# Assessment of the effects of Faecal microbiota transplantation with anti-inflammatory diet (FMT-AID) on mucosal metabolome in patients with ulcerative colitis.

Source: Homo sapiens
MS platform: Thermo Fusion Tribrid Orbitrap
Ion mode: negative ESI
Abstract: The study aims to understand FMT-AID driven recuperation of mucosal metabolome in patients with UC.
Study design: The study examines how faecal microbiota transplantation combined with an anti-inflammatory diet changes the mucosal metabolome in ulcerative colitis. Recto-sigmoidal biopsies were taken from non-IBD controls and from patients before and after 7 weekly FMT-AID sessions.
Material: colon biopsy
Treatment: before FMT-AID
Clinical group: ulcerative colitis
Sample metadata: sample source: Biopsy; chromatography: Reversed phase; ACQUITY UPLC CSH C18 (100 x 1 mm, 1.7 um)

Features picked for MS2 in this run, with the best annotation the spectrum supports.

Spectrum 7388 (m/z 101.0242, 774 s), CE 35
strong (>30%): 57.034 [C3H5O- loss of CO2] 83.930 101.024 [C4H5O3- precursor]
ID: Composition C4H5O3-; not identified further. Possibly formed in the source.

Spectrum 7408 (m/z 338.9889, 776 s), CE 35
strong (>30%): 78.959 [O3P-] 96.969 [H2O4P-]
medium (5-30%): 158.925 241.012 [C6H10O8P- loss of H3PO4] 338.989 [C6H13O12P2- precursor]
weak (<5%): 56.962 138.980 150.980 176.936 223.001
ID: Likely formula C6H14O12P2 ([M-H]-, ion C6H13O12P2-). Class: Organooxygen compounds.
Candidates for C6H14O12P2 [M-H]-, with the chance of each: Fosfructose, O=P(O)(O)OCC1OC(O)(COP(=O)(O)O)C(O)C1O, p=30%; 1,6-di-O-phosphono-fructose, O=C(COP(=O)(O)O)C(O)C(O)C(O)COP(=O)(O)O, p=14%; Fructose 2,6-bisphosphate, O=P(O)(O)OCC1OC(CO)(OP(=O)(O)O)C(O)C1O, p=13%; something else, p=43%

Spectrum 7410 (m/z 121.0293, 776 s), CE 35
strong (>30%): 121.029 [C7H5O2- precursor]
medium (5-30%): 75.008 92.026 [C6H4O-•] 93.034 [C6H5O- loss of CO]
weak (<5%): 53.946 69.977
ID: Composition C7H5O2-; not identified further. Class: Organooxygen compounds.
